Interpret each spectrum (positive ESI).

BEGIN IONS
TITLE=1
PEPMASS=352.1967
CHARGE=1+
352.1974 40 C15H30NO8+ precursor
202.0777 38
174.1124 61 C8H16NO3+ loss of C7H14O5
160.0968 100 C7H14NO3+ loss of C8H16O5
142.0862 43 C7H12NO2+
118.0862 26 C5H12NO2+
102.0549 26 C4H8NO2+
98.0600 61 C5H8NO+
88.0757 28 C4H10NO+
74.0600 41 C3H8NO+
END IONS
C15H30NO8+; most likely C15H29NO8 as [M+H]+. No structure assigned. Likely class: Organooxygen compounds. (p = 0.94). It comes off at 2.1 min.

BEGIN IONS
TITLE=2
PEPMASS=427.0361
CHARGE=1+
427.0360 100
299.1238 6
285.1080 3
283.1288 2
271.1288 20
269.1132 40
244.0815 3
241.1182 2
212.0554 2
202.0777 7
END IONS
Not annotated. It comes off at 2.1 min.

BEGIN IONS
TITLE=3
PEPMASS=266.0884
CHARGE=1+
266.0884 100 C10H12N5O4+ precursor
248.0914 8
248.0779 12 C10H10N5O3+ loss of H2O
220.0829 9 C9H10N5O2+ loss of CH2O2
206.0672 36 C8H8N5O2+ loss of C2H4O2
202.0777 9
188.0567 26 C8H6N5O+ loss of C2H6O3
162.0774 38 C7H8N5+ loss of C3H4O4
136.0617 27 C5H6N5+ loss of C5H6O4
86.0964 7
END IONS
C10H12N5O4+; most likely C10H11N5O4 as [M+H]+. No structure assigned. (p = 0.89). It comes off at 2.1 min.

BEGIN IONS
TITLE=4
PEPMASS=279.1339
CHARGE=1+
279.1339 100 C14H19N2O4+ precursor
262.1075 6 C14H16NO4+ loss of NH3
261.1234 22 C14H17N2O3+ loss of H2O
261.0870 5
243.1128 10 C14H15N2O2+ loss of 2 H2O
217.1335 6 C13H17N2O+ loss of CH2O3
202.0777 6
149.0233 8 C8H5O3+ loss of C6H14N2O
86.0964 4 C5H12N+ loss of C9H7NO4
70.0651 4 C4H8N+
END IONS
Ion formula probably C14H19N2O4+. (p = 0.81). It comes off at 2.1 min.

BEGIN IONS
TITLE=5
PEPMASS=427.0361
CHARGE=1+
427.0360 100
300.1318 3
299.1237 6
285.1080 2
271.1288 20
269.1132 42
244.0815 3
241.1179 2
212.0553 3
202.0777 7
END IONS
No confident match or formula. It comes off at 2.2 min.

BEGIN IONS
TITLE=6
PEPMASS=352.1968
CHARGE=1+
352.1971 51 C15H30NO8+ precursor
320.1705 34 C14H26NO7+ loss of CH4O
202.0777 17
174.1125 43 C8H16NO3+ loss of C7H14O5
160.0968 100 C7H14NO3+ loss of C8H16O5
144.1019 10 C7H14NO2+
142.0862 11 C7H12NO2+
118.0862 14 C5H12NO2+
88.0757 29 C4H10NO+
74.0601 14 C3H8NO+
END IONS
C15H30NO8+; most likely C15H29NO8 as [M+H]+. No structure assigned. (p = 0.95). It comes off at 2.2 min.

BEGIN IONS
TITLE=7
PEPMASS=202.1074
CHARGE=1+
202.1073 100 C9H16NO4+ precursor
142.0862 62 C7H12NO2+ loss of C2H4O2
128.0706 92 C6H10NO2+ loss of C3H6O2
126.0549 37 C6H8NO2+ loss of C3H8O2
125.0597 48 C7H9O2+ loss of C2H7NO2
124.0757 47 C7H10NO+ loss of C2H6O3
98.0600 35 C5H8NO+ loss of C4H8O3
97.0648 35 C6H9O+ loss of C3H7NO3
84.0444 60 C4H6NO+ loss of C5H10O3
75.0441 42 C3H7O2+ loss of C6H9NO2
END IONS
Composition C9H16NO4+; not identified further. (p = 1.00). It comes off at 2.2 min.

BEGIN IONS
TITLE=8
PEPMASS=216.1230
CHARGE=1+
216.1230 79 C10H18NO4+ precursor
184.0968 24 C9H14NO3+ loss of CH4O
172.0968 20 C8H14NO3+ loss of C2H4O
166.0862 22 C9H12NO2+ loss of CH6O2
156.1019 48 C8H14NO2+ loss of C2H4O2
142.0862 24 C7H12NO2+ loss of C3H6O2
140.0706 88 C7H10NO2+ loss of C3H8O2
125.0597 31 C7H9O2+ loss of C3H9NO2
113.0596 44 C6H9O2+ loss of C4H9NO2
98.0600 100 C5H8NO+ loss of C5H10O3
END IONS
Composition C10H18NO4+; not identified further. (p = 1.00). It comes off at 2.2 min.

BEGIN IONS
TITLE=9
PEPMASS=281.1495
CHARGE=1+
281.1495 100 C14H21N2O4+ precursor
263.1390 23 C14H19N2O3+ loss of H2O
263.1027 9
245.1285 7 C14H17N2O2+ loss of 2 H2O
237.1234 6 C12H17N2O3+ loss of C2H4O
207.1128 4 C11H15N2O2+ loss of C3H6O2
202.0777 7
193.1336 8 C11H17N2O+ loss of C3H4O3
162.0411 7
136.0618 12
END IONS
Composition C14H21N2O4+; not identified further. (p = 0.97). It comes off at 2.2 min.

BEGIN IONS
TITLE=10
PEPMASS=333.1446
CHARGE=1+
333.1438 100 C17H21N2O5+ precursor
315.1339 24 C17H19N2O4+ loss of H2O
315.0970 6
301.1183 13 C16H17N2O4+ loss of CH4O
287.1383 4 C16H19N2O3+ loss of CH2O2
273.1228 5 C15H17N2O3+ loss of C2H4O2
202.0777 10
111.0440 4 C6H7O2+
84.0808 4 C5H10N+
70.0651 4 C4H8N+
END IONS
Ion formula probably C17H21N2O5+. (p = 0.83). It comes off at 2.3 min.

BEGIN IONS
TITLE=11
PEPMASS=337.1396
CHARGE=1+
337.1392 100 C16H21N2O6+ precursor
320.1134 5 C16H18NO6+ loss of NH3
319.1287 24 C16H19N2O5+ loss of H2O
319.0922 8
301.1180 7 C16H17N2O4+ loss of 2 H2O
293.1498 5 C15H21N2O4+ loss of CO2
291.1337 8 C15H19N2O4+ loss of CH2O2
277.1181 5 C14H17N2O4+ loss of C2H4O2
202.0777 10
70.0651 4 C4H8N+
END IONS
Composition C16H21N2O6+; not identified further. (p = 0.99). It comes off at 2.3 min.

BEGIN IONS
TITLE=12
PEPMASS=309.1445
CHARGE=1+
309.1442 100 C15H21N2O5+ precursor
292.1181 8 C15H18NO5+ loss of NH3
291.1337 22 C15H19N2O4+ loss of H2O
291.0974 16
169.0859 7 C9H13O3+ loss of C6H8N2O2
146.0812 8 C6H12NO3+ loss of C9H9NO2
123.0804 32
109.0647 10 C7H9O+
84.0808 9 C5H10N+
59.0492 8 C3H7O+
END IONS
Composition C15H21N2O5+; not identified further. (p = 0.99). It comes off at 2.3 min.

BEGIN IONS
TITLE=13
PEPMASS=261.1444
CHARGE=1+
261.1443 16 C11H21N2O5+ precursor
244.1179 14 C11H18NO5+ loss of NH3
243.1127 4
202.0777 4
198.1124 19 C10H16NO3+ loss of CH5NO2
170.1175 4 C9H16NO2+ loss of C2H5NO3
132.1018 62 C6H14NO2+ loss of C5H7NO3
130.0498 15 C5H8NO3+ loss of C6H13NO2
86.0964 100 C5H12N+ loss of C6H9NO5
84.0444 30 C4H6NO+ loss of C7H15NO4
END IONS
Putatively gamma-Glutamylleucine (C11H20N2O5, [M+H]+): CC(C)CC(NC(=O)CCC(N)C(=O)O)C(=O)O Stereochemistry is not determined. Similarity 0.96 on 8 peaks. It comes off at 2.4 min.

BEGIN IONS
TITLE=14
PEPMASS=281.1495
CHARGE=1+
281.1493 100 C14H21N2O4+ precursor
264.1229 4 C14H18NO4+ loss of NH3
264.0865 3
263.1388 20 C14H19N2O3+ loss of H2O
263.1024 6
245.1282 15 C14H17N2O2+ loss of 2 H2O
235.1075 3 C12H15N2O3+ loss of C2H6O
219.1489 3 C13H19N2O+ loss of CH2O3
202.0777 3
86.0964 3 C5H12N+ loss of C9H9NO4
END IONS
Composition C14H21N2O4+; not identified further. (p = 1.00). It comes off at 2.4 min.

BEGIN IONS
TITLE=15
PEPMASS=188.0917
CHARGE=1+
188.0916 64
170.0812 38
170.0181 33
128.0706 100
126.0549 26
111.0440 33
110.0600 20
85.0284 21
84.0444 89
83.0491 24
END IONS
No annotation. It comes off at 2.4 min.

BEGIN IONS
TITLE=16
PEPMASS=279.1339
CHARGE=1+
279.1339 100 C14H19N2O4+ precursor
262.1074 9 C14H16NO4+ loss of NH3
261.1234 18 C14H17N2O3+ loss of H2O
261.0870 5
247.1077 13 C13H15N2O3+ loss of CH4O
233.1285 6 C13H17N2O2+ loss of CH2O2
229.0972 9 C13H13N2O2+ loss of CH6O2
219.1127 5 C12H15N2O2+ loss of C2H4O2
202.0777 8
149.0233 5 C8H5O3+ loss of C6H14N2O
END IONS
Composition C14H19N2O4+; not identified further. (p = 0.91). It comes off at 2.4 min.

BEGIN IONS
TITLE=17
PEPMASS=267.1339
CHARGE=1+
267.1339 100 C13H19N2O4+ precursor
249.1234 15 C13H17N2O3+ loss of H2O
235.1441 26
235.1077 38 C12H15N2O3+ loss of CH4O
222.1488 30
190.1226 16 C12H16NO+ loss of CH3NO3
166.0862 31 C9H12NO2+ loss of C4H7NO2
124.0756 31 C7H10NO+ loss of C6H9NO3
120.0807 14 C8H10N+ loss of C5H9NO4
74.0601 54 C3H8NO+ loss of C10H11NO3
END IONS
Composition C13H19N2O4+; not identified further. (p = 1.00). It comes off at 2.5 min.

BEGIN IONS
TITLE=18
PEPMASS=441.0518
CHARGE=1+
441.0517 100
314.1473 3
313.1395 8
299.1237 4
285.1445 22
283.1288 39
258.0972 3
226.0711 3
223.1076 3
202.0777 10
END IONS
Unknown. It comes off at 2.5 min.

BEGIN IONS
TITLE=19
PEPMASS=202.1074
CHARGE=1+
202.1074 69 C9H16NO4+ precursor
160.0968 29 C7H14NO3+ loss of C2H2O
128.0706 100 C6H10NO2+ loss of C3H6O2
114.0549 50 C5H8NO2+ loss of C4H8O2
111.0440 29 C6H7O2+ loss of C3H9NO2
110.0600 73 C6H8NO+ loss of C3H8O3
86.0600 33 C4H8NO+ loss of C5H8O3
84.0444 28 C4H6NO+ loss of C5H10O3
83.0491 27 C5H7O+ loss of C4H9NO3
72.0444 52 C3H6NO+ loss of C6H10O3
END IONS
Composition C9H16NO4+; not identified further. (p = 1.00). It comes off at 2.5 min.

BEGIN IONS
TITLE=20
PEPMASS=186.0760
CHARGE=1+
186.0761 40 C8H12NO4+ precursor
168.1383 16
168.0655 22 C8H10NO3+ loss of H2O
144.0655 46 C6H10NO3+ loss of C2H2O
138.0549 100 C7H8NO2+ loss of CH4O2
126.0549 41 C6H8NO2+ loss of C2H4O2
109.1011 21
98.0600 18 C5H8NO+ loss of C3H4O3
96.0443 10 C5H6NO+ loss of C3H6O3
60.0444 14 C2H6NO+ loss of C6H6O3
END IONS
Composition C8H12NO4+; not identified further. (p = 1.00). It comes off at 2.5 min.

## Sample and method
Instrument: Orbitrap Exploris 120
Preparation in this study: Positive mode LC-MS/MS on an Orbitrap Exploris 120, data-dependent MS2 acquisition.
Study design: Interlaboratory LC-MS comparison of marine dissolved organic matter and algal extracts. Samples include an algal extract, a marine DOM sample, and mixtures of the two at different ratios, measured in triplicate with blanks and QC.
This injection: method: positive mode, MS2, Orbitrap Exploris 120; material: algal extract mixed with marine dissolved organic matter
Dataset: DOM Interlab LCMS Study - Lab 19
Accession: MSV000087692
